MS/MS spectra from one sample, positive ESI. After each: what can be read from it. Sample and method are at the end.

{"Id": "F1", "ParentMz": 265.2527, "Charge": "1+", "masses": [55.054, 67.054, 69.070, 81.069, 83.085, 95.085, 111.044, 121.101, 135.116, 265.252], "heights": [439, 446, 555, 634, 554, 666, 434, 552, 436, 1000], "ann": ["C4H7+", "C5H7+", "C5H9+", "C6H9+", "C6H11+", "C7H11+", "", "C9H13+", "C10H15+", "precursor"]}
ID: Ion formula C18H33O+; adduct and structure open. Class: Fatty Acyls. Elutes at 533 s.

{"Id": "F2", "ParentMz": 345.2273, "Charge": "1+", "masses": [83.085, 97.101, 107.085, 125.096, 135.080, 153.091, 157.122, 171.101, 189.112, 203.128], "heights": [166, 555, 198, 842, 167, 188, 108, 87, 217, 1000], "ann": ["C6H11+", "C7H13+", "C8H11+", "C8H13O+", "C9H11O+", "C9H13O2+", "C9H17O2+", "C9H15O3+", "C9H17O4+", "C10H19O4+"]}
ID: C18H33O6+; most likely C18H32O6 as [M+H]+. No structure assigned. Elutes at 566 s.

{"Id": "F3", "ParentMz": 386.2538, "Charge": "1+", "masses": [109.101, 127.112, 135.117, 155.107, 173.117, 179.107, 351.216, 363.125, 368.222, 369.227], "heights": [1000, 766, 29, 107, 248, 138, 38, 28, 25, 289], "ann": ["C8H13+", "C8H15O+", "", "C9H15O2+", "C9H17O3+", "C11H15O2+", "", "", "", "C20H33O6+ (loss of NH3)"]}
ID: C20H36NO6+; most likely C20H32O6 as [M+NH4]+. No structure assigned. Elutes at 560 s.

{"Id": "F4", "ParentMz": 432.3475, "Charge": "1+", "masses": [83.085, 95.085, 109.101, 111.080, 136.061, 136.112, 137.045, 164.143, 414.298, 432.346], "heights": [45, 19, 30, 28, 40, 382, 33, 42, 23, 1000], "ann": ["C6H11+", "C7H11+", "C8H13+", "C7H11O+", "", "C9H14N+", "", "C11H18N+", "", "precursor"]}
ID: Best ion formula, uncertain: C27H46NO3+. Elutes at 505 s.

{"Id": "F5", "ParentMz": 343.2481, "Charge": "1+", "masses": [81.070, 95.085, 107.085, 109.101, 121.101, 125.096, 155.106, 223.205, 251.200, 325.237], "heights": [340, 307, 273, 297, 280, 1000, 513, 292, 693, 834], "ann": ["C6H9+", "C7H11+", "C8H11+", "C8H13+", "C9H13+", "C8H13O+", "C9H15O2+", "C15H27O+", "C16H27O2+ (loss of C3H8O3)", "C19H33O4+ (loss of H2O)"]}
ID: C19H35O5+; most likely C19H34O5 as [M+H]+. No structure assigned. Elutes at 500 s.

{"Id": "F6", "ParentMz": 266.1752, "Charge": "1+", "masses": [95.085, 96.044, 110.060, 122.060, 150.091, 206.154, 216.138, 234.149, 248.164, 266.175], "heights": [29, 36, 81, 262, 28, 103, 152, 1000, 29, 157], "ann": ["", "", "C6H8NO+", "C7H8NO+", "", "C13H20NO+ (loss of C2H4O2)", "C14H18NO+ (loss of CH6O2)", "C14H20NO2+ (loss of CH4O)", "", "precursor"]}
ID: Ion formula C15H24NO3+; adduct and structure open. Elutes at 512 s.

{"Id": "F7", "ParentMz": 350.3419, "Charge": "1+", "masses": [69.070, 72.081, 81.070, 86.096, 95.085, 109.101, 140.143, 196.206, 210.222, 350.341], "heights": [43, 378, 20, 572, 28, 21, 24, 288, 52, 1000], "ann": ["C5H9+", "C4H10N+", "", "C5H12N+", "C7H11+", "", "C9H18N+", "C13H26N+", "C14H28N+", "precursor"]}
ID: Best ion formula, uncertain: C23H44NO+. Elutes at 529 s.

{"Id": "F8", "ParentMz": 258.2064, "Charge": "1+", "masses": [81.070, 83.085, 95.085, 107.085, 121.101, 163.148, 180.174, 207.876, 225.886, 226.180], "heights": [214, 160, 190, 182, 143, 285, 220, 152, 152, 1000], "ann": ["C6H9+", "C6H11+", "C7H11+", "C8H11+", "C9H13+", "C12H19+ (loss of C2H9NO3)", "C12H22N+ (loss of C2H6O3)", "", "", "C13H24NO2+ (loss of CH4O)"]}
ID: C14H28NO3+; most likely C14H27NO3 as [M+H]+. No structure assigned. Elutes at 516 s.

{"Id": "F9", "ParentMz": 339.2896, "Charge": "1+", "masses": [67.054, 69.070, 81.070, 83.085, 95.085, 97.101, 109.101, 121.101, 135.117, 339.289], "heights": [118, 281, 189, 258, 254, 187, 159, 143, 104, 1000], "ann": ["C5H7+", "C5H9+", "C6H9+", "C6H11+", "C7H11+", "C7H13+", "C8H13+", "C9H13+", "C10H15+", "precursor"]}
ID: Ion formula C21H39O3+; adduct and structure open. Class: Glycerolipids. Elutes at 533 s.

{"Id": "F10", "ParentMz": 281.1748, "Charge": "1+", "masses": [57.033, 95.085, 107.085, 109.065, 117.054, 135.080, 161.132, 179.143, 207.138, 281.175], "heights": [258, 88, 114, 155, 896, 118, 93, 1000, 152, 304], "ann": ["C3H5O+", "C7H11+", "C8H11+", "C7H9O+", "C5H9O3+", "C9H11O+", "C12H17+", "C12H19O+", "C13H19O2+ (loss of C3H6O2)", "precursor"]}
ID: Ion formula C16H25O4+; adduct and structure open. Elutes at 547 s.

{"Id": "F11", "ParentMz": 380.3161, "Charge": "1+", "masses": [69.033, 72.081, 84.044, 102.055, 109.101, 138.091, 156.102, 196.206, 320.294, 380.315], "heights": [27, 174, 151, 125, 24, 76, 281, 28, 57, 1000], "ann": ["C4H5O+", "C4H10N+", "C4H6NO+", "C4H8NO2+", "C8H13+", "C8H12NO+", "C8H14NO2+", "C13H26N+", "C21H38NO+ (loss of C2H4O2)", "precursor"]}
ID: Ion formula C23H42NO3+; adduct and structure open. Elutes at 506 s.

{"Id": "F12", "ParentMz": 470.2650, "Charge": "1+", "masses": [257.128, 285.123, 317.149, 376.191, 393.217, 408.217, 421.212, 425.243, 453.238, 470.264], "heights": [136, 128, 219, 26, 41, 430, 80, 125, 193, 1000], "ann": ["C15H17N2O2+", "C16H17N2O3+", "C17H21N2O4+", "C24H26NO3+ (loss of C2H10N2O2)", "C24H29N2O3+ (loss of C2H7NO2)", "C25H30NO4+ (loss of CH6N2O)", "C25H29N2O4+ (loss of CH7NO)", "C25H33N2O4+ (loss of CH3NO)", "C26H33N2O5+ (loss of NH3)", "precursor"]}
ID: Ion formula C26H36N3O5+; adduct and structure open. Elutes at 512 s.

{"Id": "F13", "ParentMz": 349.2409, "Charge": "1+", "masses": [69.070, 81.070, 83.085, 95.085, 97.101, 109.101, 217.195, 235.205, 271.227, 349.238], "heights": [544, 507, 453, 668, 449, 487, 882, 887, 469, 1000], "ann": ["C5H9+", "C6H9+", "C6H11+", "C7H11+", "C7H13+", "C8H13+", "C16H25+", "C16H27O+", "C16H31O3+ (loss of C2H6OS)", "precursor"]}
ID: Formula only (level 4): C18H36O4S, [M+H]+. Elutes at 556 s.

{"Id": "F14", "ParentMz": 265.1799, "Charge": "1+", "masses": [67.054, 69.070, 81.070, 83.085, 95.085, 97.101, 109.101, 121.101, 135.117, 265.179], "heights": [616, 879, 860, 796, 1000, 543, 571, 686, 554, 553], "ann": ["C5H7+", "C5H9+", "C6H9+", "C6H11+", "C7H11+", "C7H13+", "C8H13+", "C9H13+", "C10H15+", "precursor"]}
ID: Level 3: related to FA 18:3;O, with -C2H6 (-30.0470 Da). 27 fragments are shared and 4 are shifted. Formula C16H24O3, [M+H]+. The formula is firmer than the structure. Elutes at 534 s.

{"Id": "F15", "ParentMz": 305.2112, "Charge": "1+", "masses": [81.070, 93.070, 119.085, 133.101, 135.080, 145.101, 161.096, 245.190, 273.185, 305.211], "heights": [162, 166, 198, 237, 182, 166, 199, 258, 1000, 337], "ann": ["C6H9+", "C7H9+", "C9H11+", "C10H13+", "", "C11H13+", "C11H13O+", "C17H25O+ (loss of C2H4O2)", "C18H25O2+ (loss of CH4O)", "precursor"]}
ID: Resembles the [M+H-2H2O]+ spectrum of Butaprost (CCCC1(C(O)CC=CC2C(O)CC(=O)C2CCCCCCC(=O)OC)CCC1, m/z 373.2737); the precursor differs by -C5H8. 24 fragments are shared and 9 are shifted. That gives C19H29O3+. The formula is firmer than the structure. Elutes at 550 s.

{"Id": "F16", "ParentMz": 225.1962, "Charge": "1+", "masses": [55.054, 61.039, 81.033, 83.085, 100.112, 116.972, 117.979, 143.118, 161.969, 225.196], "heights": [64, 153, 10, 144, 416, 12, 31, 149, 10, 1000], "ann": ["C4H7+", "", "", "C6H11+", "C6H14N+", "", "", "C7H15N2O+ (loss of C6H10)", "", "precursor"]}
ID: [M+H]+, C13H24N2O, O=C(NC1CCCCC1)NC1CCCCC1, Dicyclohexylurea [level 2]. (Organic carbonic acids and derivatives). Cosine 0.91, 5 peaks. Elutes at 490 s.

{"Id": "F17", "ParentMz": 478.3376, "Charge": "1+", "masses": [102.055, 266.284, 284.295, 302.305, 326.305, 344.316, 367.308, 442.316, 460.327, 478.337], "heights": [55, 71, 485, 332, 139, 86, 103, 77, 176, 1000], "ann": ["C4H8NO2+", "C18H36N+", "C18H38NO+", "C18H40NO2+", "C20H40NO2+", "C20H42NO3+", "", "C24H44NO6+ (loss of 2 H2O)", "C24H46NO7+ (loss of H2O)", "precursor"]}
ID: Ion formula C24H48NO8+; adduct and structure open. Elutes at 500 s.

{"Id": "F18", "ParentMz": 364.3576, "Charge": "1+", "masses": [69.070, 81.070, 83.085, 86.096, 95.085, 120.081, 196.206, 210.222, 264.269, 364.358], "heights": [38, 28, 33, 365, 43, 32, 587, 150, 32, 1000], "ann": ["C5H9+", "C6H9+", "C6H11+", "C5H12N+", "C7H11+", "C8H10N+", "C13H26N+", "C14H28N+", "C18H34N+", "precursor"]}
ID: Best ion formula, uncertain: C24H46NO+. Elutes at 534 s.

{"Id": "F19", "ParentMz": 219.2108, "Charge": "1+", "masses": [67.054, 79.054, 81.070, 93.070, 95.085, 107.085, 121.101, 135.117, 149.132, 219.211], "heights": [348, 451, 426, 584, 371, 525, 1000, 517, 255, 739], "ann": ["C5H7+", "C6H7+", "C6H9+", "C7H9+", "C7H11+", "C8H11+", "C9H13+ (loss of C7H14)", "C10H15+ (loss of C6H12)", "C11H17+ (loss of C5H10)", "precursor"]}
ID: Ion formula C16H27+; adduct and structure open. Possibly formed in the source. Elutes at 552 s.

{"Id": "F20", "ParentMz": 351.2531, "Charge": "1+", "masses": [71.085, 81.070, 93.070, 95.085, 99.080, 151.112, 161.132, 179.143, 277.216, 351.253], "heights": [1000, 389, 395, 325, 779, 485, 357, 528, 895, 819], "ann": ["C5H11+", "C6H9+", "C7H9+", "C7H11+", "C6H11O+", "C10H15O+", "C12H17+", "C12H19O+", "C18H29O2+ (loss of C3H6O2)", "precursor"]}
ID: Ion formula C21H35O4+; adduct and structure open. Elutes at 527 s.

{"Id": "F21", "ParentMz": 273.1850, "Charge": "1+", "masses": [105.070, 111.044, 119.085, 133.101, 161.096, 181.122, 191.106, 227.128, 245.190, 273.185], "heights": [241, 274, 1000, 320, 422, 273, 231, 313, 245, 824], "ann": ["C8H9+", "C6H7O2+", "C9H11+", "C10H13+", "C11H13O+", "C11H17O2+ (loss of C7H8)", "C12H15O2+ (loss of C6H10)", "", "C17H25O+ (loss of CO)", "precursor"]}
ID: Ion formula C18H25O2+; adduct and structure open. Elutes at 523 s.

{"Id": "F22", "ParentMz": 492.3532, "Charge": "1+", "masses": [155.034, 284.294, 302.305, 326.305, 339.131, 344.315, 367.308, 456.331, 474.342, 492.352], "heights": [79, 469, 504, 158, 129, 112, 113, 118, 160, 1000], "ann": ["C7H7O4+", "C18H38NO+", "C18H40NO2+", "C20H40NO2+", "", "C20H42NO3+", "", "C25H46NO6+ (loss of 2 H2O)", "C25H48NO7+ (loss of H2O)", "precursor"]}
ID: C25H50NO8+; most likely C25H49NO8 as [M+H]+. No structure assigned. Elutes at 513 s.

{"Id": "F23", "ParentMz": 353.2689, "Charge": "1+", "masses": [67.054, 81.070, 95.085, 109.101, 121.101, 135.117, 169.122, 261.221, 279.232, 353.268], "heights": [521, 836, 787, 569, 370, 398, 557, 1000, 380, 731], "ann": ["C5H7+", "C6H9+", "C7H11+", "C8H13+", "C9H13+", "C10H15+", "C10H17O2+", "C18H29O+ (loss of C3H8O3)", "C18H31O2+ (loss of C3H6O2)", "precursor"]}
ID: Lipid MG 18:3 (C21H36O4, [M+H]+); chains and positions are not fixed. Elutes at 543 s.

{"Id": "F24", "ParentMz": 479.3369, "Charge": "1+", "masses": [81.070, 95.085, 97.101, 107.085, 109.101, 121.101, 123.080, 125.096, 189.112, 479.337], "heights": [208, 192, 201, 116, 229, 117, 124, 314, 186, 1000], "ann": ["C6H9+", "C7H11+", "C7H13+", "C8H11+", "C8H13+", "C9H13+", "C8H11O+", "C8H13O+", "C9H17O4+", "precursor"]}
ID: Ion formula C28H47O6+; adduct and structure open. Elutes at 541 s.

{"Id": "F25", "ParentMz": 365.2322, "Charge": "1+", "masses": [81.070, 95.085, 109.101, 119.085, 133.101, 161.096, 245.190, 273.185, 347.221, 365.230], "heights": [44, 42, 43, 42, 59, 51, 74, 288, 111, 1000], "ann": ["C6H9+", "C7H11+", "C8H13+", "C9H11+", "C10H13+", "C11H13O+", "C17H25O+", "C18H25O2+ (loss of C3H8O3)", "C21H31O4+ (loss of H2O)", "precursor"]}
ID: Ion formula C21H33O5+; adduct and structure open. Elutes at 530 s.

{"Id": "F26", "ParentMz": 337.2010, "Charge": "1+", "masses": [81.070, 95.085, 109.064, 111.044, 181.122, 191.106, 227.127, 287.164, 305.174, 337.199], "heights": [453, 268, 267, 289, 304, 262, 293, 390, 1000, 316], "ann": ["C6H9+", "C7H11+", "C7H9O+", "C6H7O2+", "C11H17O2+", "C12H15O2+", "C12H19O4+", "C18H23O3+ (loss of CH6O2)", "C18H25O4+ (loss of CH4O)", "precursor"]}
ID: Best ion formula, uncertain: C19H29O5+. Elutes at 580 s.

{"Id": "F27", "ParentMz": 388.2331, "Charge": "1+", "masses": [109.065, 123.080, 125.060, 185.081, 251.164, 303.159, 321.170, 335.185, 352.218, 353.196], "heights": [322, 207, 263, 889, 258, 591, 214, 1000, 385, 308], "ann": ["C7H9O+", "C8H11O+", "C7H9O2+", "C9H13O4+", "C15H23O3+", "C18H23O4+ (loss of CH11NO3)", "", "C19H27O5+ (loss of 2 H2O + NH3)", "", "C19H29O6+ (loss of H2O + NH3)"]}
ID: Ion formula C19H34NO7+; adduct and structure open. Elutes at 491 s.

{"Id": "F28", "ParentMz": 290.1962, "Charge": "1+", "masses": [109.101, 111.044, 135.117, 153.127, 163.111, 181.122, 191.106, 209.117, 227.127, 241.143], "heights": [84, 323, 97, 237, 311, 452, 454, 182, 1000, 282], "ann": ["C8H13+", "C6H7O2+", "C10H15+", "C10H17O+", "C11H15O+", "C11H17O2+", "C12H15O2+ (loss of C2H13NO3)", "C12H17O3+ (loss of C2H11NO2)", "C12H19O4+ (loss of C2H9NO)", ""]}
ID: Level 3: related to the [M+NH4]+ ion of 4-Oxododecanedioic acid, O=C(O)CCCCCCCC(=O)CCC(=O)O, with +C2H4 (+28.0313 Da). 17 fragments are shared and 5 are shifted. Ion C14H28NO5+, neutral C14H24O5. Most simply C2H4 more (chain two carbons longer, or two methyls), position undetermined. The scaffold is a hypothesis. Elutes at 525 s.

{"Id": "F29", "ParentMz": 210.2216, "Charge": "1+", "masses": [55.054, 56.049, 67.054, 69.070, 81.070, 83.085, 95.085, 97.101, 109.101, 210.222], "heights": [331, 40, 131, 242, 155, 146, 182, 55, 71, 1000], "ann": ["C4H7+", "C3H6N+", "C5H7+", "C5H9+", "C6H9+", "C6H11+", "C7H11+", "C7H13+", "C8H13+", "precursor"]}
ID: Ion formula C14H28N+; adduct and structure open. Elutes at 515 s.

{"Id": "F30", "ParentMz": 337.2011, "Charge": "1+", "masses": [81.069, 95.085, 107.085, 151.075, 259.169, 277.179, 287.164, 305.174, 319.190, 337.199], "heights": [250, 256, 230, 484, 223, 219, 506, 537, 573, 1000], "ann": ["C6H9+", "C7H11+", "C8H11+", "C9H11O2+", "C17H23O2+ (loss of C2H6O3)", "C17H25O3+ (loss of C2H4O2)", "C18H23O3+ (loss of CH6O2)", "C18H25O4+ (loss of CH4O)", "C19H27O4+ (loss of H2O)", "precursor"]}
ID: Ion formula C19H29O5+; adduct and structure open. Elutes at 507 s.

{"Id": "F31", "ParentMz": 347.2218, "Charge": "1+", "masses": [69.044, 95.085, 119.085, 133.101, 145.101, 147.080, 161.096, 245.190, 273.185, 347.221], "heights": [99, 107, 120, 204, 108, 110, 231, 277, 1000, 344], "ann": ["", "C7H11+", "C9H11+", "C10H13+", "C11H13+", "C10H11O+", "C11H13O+", "C17H25O+", "C18H25O2+ (loss of C3H6O2)", "precursor"]}
ID: Ion formula C21H31O4+; adduct and structure open. Elutes at 529 s.

{"Id": "F32", "ParentMz": 331.1653, "Charge": "1+", "masses": [166.086, 229.133, 243.149, 255.149, 257.128, 271.144, 299.138, 303.170, 313.154, 331.164], "heights": [59, 1000, 39, 70, 324, 309, 207, 545, 34, 106], "ann": ["C9H12NO2+", "C14H17N2O+", "", "C16H19N2O+ (loss of C2H4O3)", "C15H17N2O2+ (loss of C3H6O2)", "C16H19N2O2+ (loss of C2H4O2)", "C17H19N2O3+ (loss of CH4O)", "C17H23N2O3+ (loss of CO)", "", "precursor"]}
ID: C18H23N2O4+; most likely C18H22N2O4 as [M+H]+. No structure assigned. Elutes at 498 s.
Ranked candidates for C18H22N2O4 [M+H]+: CCC1=C(C)C(=O)NC1=Cc1[nH]c(C=O)c(CCC(=O)OC)c1C: 30%; CCC1=C(C)C(=Cc2[nH]c(C=O)c(CCC(=O)OC)c2C)NC1=O: 5%; none of these: 65%

{"Id": "F33", "ParentMz": 274.2530, "Charge": "1+", "masses": [81.070, 91.054, 93.070, 95.085, 105.070, 119.085, 133.101, 145.101, 147.116, 159.116], "heights": [375, 495, 392, 378, 823, 1000, 914, 487, 786, 454], "ann": ["C6H9+", "C7H7+", "C7H9+", "C7H11+", "C8H9+", "C9H11+", "C10H13+", "C11H13+", "C11H15+", "C12H15+"]}
ID: Ion formula C19H32N+; adduct and structure open. Elutes at 486 s.

{"Id": "F34", "ParentMz": 196.2060, "Charge": "1+", "masses": [55.054, 56.049, 67.054, 69.070, 81.070, 83.085, 95.085, 97.101, 109.101, 196.206], "heights": [488, 60, 193, 258, 227, 168, 253, 80, 89, 1000], "ann": ["C4H7+", "C3H6N+", "C5H7+", "C5H9+", "C6H9+", "C6H11+", "C7H11+", "C7H13+ (loss of C6H13N)", "C8H13+ (loss of C5H13N)", "precursor"]}
ID: Ion formula C13H26N+; adduct and structure open. Elutes at 513 s.

{"Id": "F35", "ParentMz": 352.3211, "Charge": "1+", "masses": [81.069, 95.085, 109.101, 125.096, 139.111, 142.122, 210.221, 264.268, 334.310, 352.321], "heights": [117, 111, 90, 583, 97, 177, 117, 291, 732, 1000], "ann": ["C6H9+", "C7H11+", "C8H13+", "C8H13O+", "C9H15O+", "C8H16NO+", "C14H28N+", "C18H34N+ (loss of C4H8O2)", "C22H40NO+ (loss of H2O)", "precursor"]}
ID: C22H42NO2+; most likely C22H41NO2 as [M+H]+. No structure assigned. Elutes at 514 s.

{"Id": "F36", "ParentMz": 298.3106, "Charge": "1+", "masses": [57.070, 69.070, 71.085, 81.070, 83.085, 95.085, 97.101, 111.117, 269.284, 298.310], "heights": [520, 646, 303, 208, 709, 222, 715, 384, 1000, 954], "ann": ["C4H9+", "C5H9+", "C5H11+", "C6H9+", "C6H11+", "C7H11+", "C7H13+", "C8H15+", "C18H37O+ (loss of CH3N)", "precursor"]}
ID: Ion formula C19H40NO+; adduct and structure open. Elutes at 555 s.

{"Id": "F37", "ParentMz": 209.1173, "Charge": "1+", "masses": [67.054, 81.070, 83.049, 93.070, 107.085, 111.044, 149.096, 163.112, 191.106, 209.117], "heights": [439, 620, 664, 624, 425, 955, 429, 450, 701, 1000], "ann": ["C5H7+", "C6H9+", "C5H7O+", "C7H9+", "C8H11+", "C6H7O2+ (loss of C6H10O)", "C10H13O+ (loss of C2H4O2)", "C11H15O+ (loss of CH2O2)", "C12H15O2+ (loss of H2O)", "precursor"]}
ID: Level 3: related to the [M+H-H2O]+ ion of 5-(6-Methyl-6-hydroxyheptyl)furan-2(5H)-one, CC(C)(O)CCCCCC1C=CC(=O)O1, with +O -H2 (+13.9793 Da). (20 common, 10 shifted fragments) Ion formula C12H17O3+. The scaffold is a hypothesis. Elutes at 526 s.

{"Id": "F38", "ParentMz": 356.2434, "Charge": "1+", "masses": [95.085, 97.101, 109.101, 112.112, 125.096, 170.117, 172.133, 282.206, 324.217, 356.243], "heights": [197, 117, 113, 224, 150, 337, 332, 142, 437, 1000], "ann": ["C7H11+", "C7H13+", "C8H13+", "C7H14N+", "C8H13O+", "C9H16NO2+", "C9H18NO2+", "C16H28NO3+ (loss of C3H6O2)", "C18H30NO4+ (loss of CH4O)", "precursor"]}
ID: Ion formula C19H34NO5+; adduct and structure open. Elutes at 535 s.

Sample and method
Acquired on: Orbitrap Fusion Lumos
Method: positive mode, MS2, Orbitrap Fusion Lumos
Material: algal extract
Title: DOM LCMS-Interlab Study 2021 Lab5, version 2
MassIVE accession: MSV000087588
